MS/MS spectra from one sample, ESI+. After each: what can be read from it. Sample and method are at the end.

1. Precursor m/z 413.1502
(413.1496 999)(C25H21N2O4+ precursor) (367.1441 501)(C24H19N2O2+ loss of CH2O2) (107.0491 254)(C7H7O+) (261.1028 92)(C17H13N2O+) (248.1077 33)(C17H14NO+)
(294.1123 27)(C18H16NO3+) (252.1018 26)(C16H14NO2+) (146.0597 25)(C9H8NO+) (368.1493 18) (121.0286 16)
Result: Likely formula C25H20N2O4 ([M+H]+, ion C25H21N2O4+). Eluted at 128 s.

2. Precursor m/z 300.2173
(85.0285 999)(C4H5O2+) (300.2170 433)(C16H30NO4+ precursor) (241.1435 151)(C13H21O4+ loss of C3H9N) (139.1118 145)(C9H15O+) (111.1169 88)(C8H15+)
(144.1020 27) (171.0652 23)
Result: CAR 9:1, C16H29NO4, [M+H]+; acylcarnitine by its class-specific fragments. The chain is known only by its carbons and double bonds. Eluted at 130 s.

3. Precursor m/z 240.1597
(205.1225 999)(C13H17O2+ loss of H2O + NH3) (163.0753 648)(C10H11O2+ loss of C3H11NO) (159.1169 528)(C12H15+ loss of CH7NO3) (107.0491 189)(C7H7O+) (117.0698 106)(C9H9+)
(240.1595 89)(C13H22NO3+ precursor) (177.0917 71) (222.1491 69) (119.0860 54)(C9H11+) (131.0858 31)(C10H11+)
(91.0544 28)(C7H7+)
Result: C13H18O3, [M+NH4]+: 2-Hydroxyibuprofen or an isomer (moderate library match). CC(C(=O)O)c1ccc(CC(C)(C)O)cc1. Compound class: Phenylpropanoic acids. Eluted at 130 s.

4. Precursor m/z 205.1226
(163.0753 999)(C10H11O2+ loss of C3H6) (159.1168 641)(C12H15+ loss of CH2O2) (107.0491 556)(C7H7O+ loss of C6H10O) (117.0699 337)(C9H9+ loss of C4H8O2) (119.0855 177)(C9H11+ loss of C4H6O2)
(113.9636 132) (91.0543 130)(C7H7+) (205.1209 105)(C13H17O2+ precursor) (131.0854 91)(C10H11+ loss of C3H6O2) (177.0912 84)(C11H13O2+ loss of C2H4)
(131.9743 81) (105.0697 46)(C8H9+) (128.9505 36) (72.9374 35) (93.0699 29)
(95.0492 28) (99.0439 28) (147.0803 26) (118.0776 20) (153.0666 20)
Result: The ion is C13H17O2+. Likely class: Phenylpropanoic acids. Possibly an in-source product of scan 3. Eluted at 131 s.

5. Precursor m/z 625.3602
(593.3333 999)(C33H45N4O6+ loss of CH4O) (468.2494 695)(C26H34N3O5+) (344.1732 640)(C19H24N2O4+•) (343.1655 247)(C19H23N2O4+) (301.1542 239)(C17H21N2O3+)
(285.1595 220)(C17H21N2O2+) (231.1131 158)(C13H15N2O2+) (329.1489 93)(C18H21N2O4+) (180.1017 65)(C10H14NO2+) (283.1440 64)(C17H19N2O2+)
(211.1221 55)(C14H15N2+) (83.0857 55)(C6H11+) (271.1444 55)(C16H19N2O2+) (408.2283 43)(C24H30N3O3+) (89.0598 41)
(126.0912 38) (225.1385 37) (273.1605 37) (212.1308 36) (133.0859 34)
(245.1295 34) (289.1547 32) (269.1284 29) (229.1339 27) (270.1363 26)
(108.0806 25)
Result: Likely formula C34H48N4O7 ([M+H]+, ion C34H49N4O7+). Likely class: Tetrapyrroles and derivatives. Eluted at 132 s.

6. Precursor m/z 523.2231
(107.0492 999)(C7H7O+) (294.1125 649)(C18H16NO3+) (400.1546 523)(C25H22NO4+) (236.1073 395)(C16H14NO+) (188.0710 164)(C11H10NO2+)
(213.0908 130)(C14H13O2+) (146.0603 102)(C9H8NO+) (252.1020 71)(C16H14NO2+) (417.1826 68)(C25H25N2O4+) (506.1974 64)(C32H28NO5+ loss of NH3)
(130.0654 63)(C9H8N+) (311.1406 57) (234.0921 39) (119.0492 39) (89.0596 34)
(102.0917 33) (137.0602 29) (249.1165 29) (340.1317 24) (430.4407 22)
(83.0494 21)
Result: Likely formula C32H30N2O5 ([M+H]+, ion C32H31N2O5+). Eluted at 138 s.

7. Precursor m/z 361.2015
(361.2013 999)(C21H29O5+ precursor) (163.1118 669)(C11H15O+) (105.0703 202)(C8H9+) (121.0649 170)(C8H9O+) (107.0856 90)(C8H11+)
(135.0804 78)(C9H11O+) (147.0811 72)(C10H11O+) (97.0649 70)(C6H9O+) (325.1803 69)(C21H25O3+ loss of 2 H2O) (145.1009 64)(C11H13+)
(81.0701 61)(C6H9+) (93.0697 59)(C7H9+) (119.0857 53)(C9H11+) (95.0855 48)(C7H11+) (241.1579 45)(C17H21O+)
(343.1935 42) (283.1698 39)(C19H23O2+ loss of C2H6O3) (265.1584 39)(C19H21O+ loss of C2H8O4) (301.1791 39)(C19H25O3+ loss of C2H4O2) (161.0966 38)(C11H13O+)
(267.1746 37)(C19H23O+ loss of C2H6O4) (129.0019 36) (133.1012 36)(C10H13+) (143.0863 36)(C11H11+) (121.1010 34)(C9H13+)
(123.0798 32)(C8H11O+) (189.0911 32)(C12H13O2+) (95.0489 31)(C6H7O+)
Result: Likely formula C21H28O5 ([M+H]+, ion C21H29O5+). Likely class: Steroids and steroid derivatives. Eluted at 139 s.
Candidates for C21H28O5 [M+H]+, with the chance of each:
- Cortisone, CC12CCC(=O)C=C1CCC1C2C(=O)CC2(C)C1CCC2(O)C(=O)CO: 0.27
- COC1(C(=O)CO)CCC2C3CCC4=CC(=O)CCC4(C)C3C(=O)CC21: 0.13
- CC12CCC(=O)C=C1CC(O)C1C2C(=O)CC2(C)C(C(=O)CO)CCC12: 0.09
- CC12CCC(=O)C=C1CCC1C2C(O)CC2(C)C1CC1OC12C(=O)CO: 0.08
- none of these: 0.43

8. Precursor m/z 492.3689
(474.3587 999)(C29H48NO4+ loss of H2O) (492.3679 364)(C29H50NO5+ precursor) (299.2366 240)(C21H31O+) (281.2267 129) (161.1324 119)(C12H17+)
(100.0759 112)(C5H10NO+) (147.1172 87)(C11H15+) (128.0704 78)(C6H10NO2+) (170.8668 70) (441.4626 70)
(190.9536 68)
Result: Likely formula C29H49NO5 ([M+H]+, ion C29H50NO5+). Likely class: Steroids and steroid derivatives. Eluted at 140 s.

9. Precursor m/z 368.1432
(253.0795 999)(C15H13N2S+) (368.1434 752)(C20H22N3O2S+ precursor) (221.1073 446)(C15H13N2+) (210.0371 219)(C13H8NS+) (279.0943 145)(C17H15N2S+ loss of C3H7NO2)
(117.0909 122)(C6H13O2+) (247.1243 74) (175.1328 37) (142.0865 33) (82.1009 31)
(248.8764 31) (82.0655 31)
Result: Likely formula C20H21N3O2S ([M+H]+, ion C20H22N3O2S+). Likely class: Benzothiazepines. Eluted at 140 s.
Candidates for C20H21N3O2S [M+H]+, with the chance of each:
- O=C(O)CCN1CCN(C2=Nc3ccccc3Sc3ccccc32)CC1: 0.36
- COC(=O)CN1CCN(C2=Nc3ccccc3Sc3ccccc32)CC1 (in silico): 0.14
- none of these: 0.50

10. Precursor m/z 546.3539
(110.0713 999)(C5H8N3+) (156.0769 928)(C6H10N3O2+) (546.3537 832)(C30H48N3O6+ precursor) (528.3419 129)(C30H46N3O5+ loss of H2O) (510.3324 105)(C30H44N3O4+ loss of 2 H2O)
(492.3218 95)(C30H42N3O3+ loss of 3 H2O) (95.0603 66)(C5H7N2+) (337.2529 55)(C24H33O+) (319.2413 46)(C24H31+) (83.0607 43)(C4H7N2+)
(209.1320 28) (227.1436 27) (295.2057 26) (446.3178 25) (157.1011 24)
(119.0857 23) (93.0448 22) (140.0679 22) (147.1169 22) (145.1008 21)
Result: Likely formula C30H47N3O6 ([M+H]+, ion C30H48N3O6+). Likely class: Steroids and steroid derivatives. Eluted at 141 s.
Candidates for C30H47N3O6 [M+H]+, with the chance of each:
- His-CA, CC(CCC(=O)NC(Cc1cnc[nH]1)C(=O)O)C1CCC2C3C(O)CC4CC(O)CCC4(C)C3CC(O)C12C: 0.14
- His-bMCA, CC(CCC(=O)NC(Cc1cnc[nH]1)C(=O)O)C1CCC2C3C(O)C(O)C4CC(O)CCC4(C)C3CCC12C (in silico): 0.08
- none of these: 0.78

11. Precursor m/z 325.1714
(325.1711 999)(C20H22FN2O+ precursor) (109.0449 815)(C7H6F+ fluorobenzyl) (262.1027 273)(C18H13FN+ loss of C2H9NO) (116.0496 141)(C8H6N+) (234.0711 113)
(247.0796 70) (166.0650 49)(C12H8N+) (280.1143 46)(C18H15FNO+ loss of C2H7N) (242.0961 37) (227.0732 30)
(307.1600 27)(C20H20FN2+ loss of H2O) (215.0854 20) (221.0650 19)
Result: Citalopram, C20H21FN2O, [M+H]+, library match (level 2). SMILES CN(C)CCCC1(c2ccc(F)cc2)OCc2cc(C#N)ccc21. Compound class: Benzenoids / Benzene and substituted derivatives. Eluted at 142 s.

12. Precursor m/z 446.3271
(428.3159 999)(C27H42NO3+ loss of H2O) (161.1325 162)(C12H17+) (271.2057 126)(C19H27O+) (446.3268 125)(C27H44NO4+ precursor) (128.0706 102)(C6H10NO2+)
(100.0757 97)(C5H10NO+) (156.1018 30) (381.2799 29)
Result: The ion is C27H44NO4+. Likely class: Steroids and steroid derivatives. Eluted at 142 s.

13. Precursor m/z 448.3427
(430.3314 999)(C27H44NO3+ loss of H2O) (448.3419 221)(C27H46NO4+ precursor) (161.1326 154)(C12H17+) (273.2213 135)(C19H29O+) (255.2109 105)(C19H27+)
(100.0757 82)(C5H10NO+) (128.0707 73)(C6H10NO2+) (147.1170 37) (383.2942 32) (156.1017 32)
(159.1173 30) (121.0646 26)
Result: The ion is C27H46NO4+. Likely class: Steroids and steroid derivatives. Eluted at 143 s.

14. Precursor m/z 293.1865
(168.1020 999)(C9H14NO2+) (108.0808 586)(C7H10N+) (150.0914 150)(C9H12NO+) (293.1859 65)(C16H25N2O3+ precursor) (126.0914 63)(C7H12NO+)
(83.0857 60)(C6H11+) (275.1757 55)(C16H23N2O2+ loss of H2O) (275.2205 52) (274.2168 31) (122.0965 27)
Result: The ion is C16H25N2O3+. Eluted at 144 s.

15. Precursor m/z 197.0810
(197.0807 999)(C10H13O4+ precursor) (154.0623 672)(C8H10O3+•) (151.0754 453)(C9H11O2+ loss of CH2O2) (182.0577 368)(C9H10O4+•) (169.0860 353)(C9H13O3+ loss of CO)
(113.9636 246) (123.0806 179)(C8H11O+ loss of C2H2O3) (111.0441 145)(C6H7O2+ loss of C4H6O2) (136.0519 136)(C8H8O2+•) (131.9744 99)
(114.9651 88) (91.0543 73)(C7H7+) (137.0602 73)(C8H9O2+ loss of C2H4O2) (72.9374 71) (109.0647 71)(C7H9O+ loss of C3H4O3)
(139.0392 66)(C7H7O3+ loss of C3H6O) (95.0492 63)(C6H7O+) (164.0470 47) (107.0861 46)(C8H11+ loss of C2H2O4) (133.1013 46)
(179.1071 46) (79.0548 40)(C6H7+)
Result: Likely formula C10H12O4 ([M+H]+, ion C10H13O4+). Eluted at 144 s.
Candidates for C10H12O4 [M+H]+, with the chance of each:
- 2,6-dimethoxy-3,5-dimethylcyclohexa-2,5-diene-1,4-dione, COC1=C(C)C(=O)C(C)=C(OC)C1=O: 0.07
- Aurantiogliocladin, COC1=C(OC)C(=O)C(C)=C(C)C1=O: 0.05
- 4,5-dimethoxy-3,6-dimethylcyclohexa-3,5-diene-1,2-dione, COC1=C(C)C(=O)C(=O)C(C)=C1OC: 0.04
- none of these: 0.84

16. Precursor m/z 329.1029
(191.0339 999)(C10H7O4+) (329.1026 329)(C18H17O6+ precursor) (311.0911 293)(C18H15O5+ loss of H2O) (133.0648 235)(C9H9O+) (179.0341 115)(C9H7O4+)
(107.0492 89)(C7H7O+) (135.0439 53)(C8H7O2+) (105.0698 44)(C8H9+) (163.0387 42)(C9H7O3+) (217.0481 36)
(264.8711 20)
Result: Likely formula C18H16O6 ([M+H]+, ion C18H17O6+). Eluted at 146 s.

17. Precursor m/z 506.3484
(399.2893 999)(C26H39O3+) (161.1326 679)(C12H17+) (273.2219 659)(C19H29O+) (488.3361 598)(C29H46NO5+ loss of H2O) (125.0598 425)(C7H9O2+)
(428.3138 412) (255.2101 411)(C19H27+) (151.0755 261)(C9H11O2+) (147.1169 236)(C11H15+) (165.0908 157)(C10H13O2+)
(159.1165 144)(C12H15+) (470.3257 143)(C29H44NO4+ loss of 2 H2O) (337.1524 107)(C17H23NO6+•) (411.2897 103)(C27H39O3+ loss of C2H9NO3) (135.1165 99)(C10H15+)
(145.1014 92)(C11H13+) (95.0494 89)(C6H7O+) (136.0760 88)(C8H10NO+) (148.0731 88) (107.0862 79)(C8H11+)
(105.0697 78)(C8H9+) (81.0701 76)(C6H9+) (126.0552 76)(C6H8NO2+) (163.1120 75)(C11H15O+) (446.3243 74)
(175.1499 68) (272.0633 67) (95.0854 66)(C7H11+)
Result: Best ion formula, uncertain: C29H48NO6+. Another ion of the same compound would help confirm this. Eluted at 150 s.

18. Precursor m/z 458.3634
(458.3629 999)(C29H48NO3+ precursor) (112.0757 447)(C6H10NO+) (84.0809 136)(C5H10N+) (161.1325 37)(C12H17+) (124.1122 34)(C8H14N+)
(299.2370 33)(C21H31O+) (147.1166 29)(C11H15+) (281.2246 29) (173.1325 25)(C13H17+) (105.0696 16)
(109.1016 15) (107.0853 15) (388.0678 13) (140.1068 12) (104.8913 11)
Result: The ion is C29H48NO3+. Eluted at 151 s.
Candidates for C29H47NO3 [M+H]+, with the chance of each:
- CC1=C(CC2CCCC3CC(=O)CCC32C)C(C)CCC2(C1)OC1CC(C)CN(O)C1C2C: 0.17
- CCOC12CC(C)CNC1C(C)C1C(CC3C4CCC5CC(=O)CCC5(C)C4CCC31C)O2 (in silico): 0.07
- CC(=O)N1CC(C)CCC12OC1CC3C4CCC5CC(O)CCC5(C)C4CCC3(C)C1C2C: 0.03
- none of these: 0.73

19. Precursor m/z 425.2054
(425.2052 999)(C22H30N2NaO5+ precursor) (282.1100 593)(C15H17NNaO3+) (148.0736 261)(C7H11NNaO+) (301.1908 105)(C18H25N2O2+) (99.0442 92)(C5H7O2+)
(225.9187 68)
Result: The ion is C22H30N2NaO5+. Eluted at 153 s.

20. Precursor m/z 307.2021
(182.1176 999)(C10H16NO2+) (122.0964 589)(C8H12N+) (247.1806 203)(C15H23N2O+ loss of C2H4O2) (164.1070 133)(C10H14NO+) (307.2016 117)(C17H27N2O3+ precursor)
(126.0914 73)(C7H12NO+) (83.0857 64)(C6H11+) (289.1909 23) (108.0805 22)
Result: Best ion formula, uncertain: C17H27N2O3+. Eluted at 153 s.

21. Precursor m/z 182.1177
(122.0965 999)(C8H12N+ loss of C2H4O2) (182.1173 436)(C10H16NO2+ precursor) (113.9638 398) (104.0493 160)(C7H6N+ loss of C3H10O2) (131.9745 134)
(139.9877 101) (164.1064 84)(C10H14NO+ loss of H2O) (116.9716 84) (112.9666 63) (136.0755 54)(C8H10NO+ loss of C2H6O)
(72.9373 50) (141.9590 42) (110.0969 35) (164.0707 35) (129.0007 34)
(108.0806 31) (108.0953 31)
Result: Likely formula C10H15NO2 ([M+H]+, ion C10H16NO2+). Eluted at 153 s.
Candidates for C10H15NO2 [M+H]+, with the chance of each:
- 3-(2,4,5-trimethyl-1H-pyrrol-3-yl)propanoic acid, Cc1[nH]c(C)c(CCC(=O)O)c1C: 0.06
- 3-(3,4,5-trimethyl-1H-pyrrol-2-yl)propanoic acid, Cc1[nH]c(CCC(=O)O)c(C)c1C: 0.06
- none of these: 0.88

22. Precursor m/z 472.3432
(412.3210 999)(C27H42NO2+ loss of C2H4O2) (273.2212 979)(C19H29O+) (161.1325 915)(C12H17+) (135.0804 709)(C9H11O+) (255.2108 500)(C19H27+)
(147.0804 428)(C10H11O+) (443.3157 388)(C28H43O4+ loss of CH3N) (149.0962 320)(C10H13O+) (395.2944 245)(C27H39O2+ loss of C2H7NO2) (123.0804 211)(C8H11O+)
(147.1168 178)(C11H15+) (107.0855 153)(C8H11+) (159.1169 150)(C12H15+) (145.1011 113)(C11H13+) (105.0699 113)(C8H9+)
(383.2937 110)(C26H39O2+ loss of C3H7NO2) (119.0855 110)(C9H11+) (95.0856 95)(C7H11+) (173.1324 92)(C13H17+) (164.1069 90)(C10H14NO+)
(135.1166 78)(C10H15+) (133.1012 75)(C10H13+) (93.0698 75)(C7H9+) (81.0700 72)(C6H9+) (472.3431 67)(C29H46NO4+ precursor)
(79.0544 66)(C6H7+) (140.1070 58)(C8H14NO+) (91.0542 58)(C7H7+)
Result: The ion is C29H46NO4+. Likely class: Steroids and steroid derivatives. Eluted at 155 s.

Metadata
Listed for the study as a whole: Homo sapiens, Solanum lycopersicum
Acquired on: Q Exactive
Extract: 70/30 methanol/water, SPE
Method: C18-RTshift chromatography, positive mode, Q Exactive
Group: mixture percent fecal 1_fecal 2_tomato_serum: 0_25_0_75
Material: mixture of extracts
Dataset: Gradient benchmark dataset for ordination methods (q-Orbitrap data only)
Tags: non-targeted LC-MS/MS, metabolomics, Benchmarking dataset, Gradient benchmarking dataset
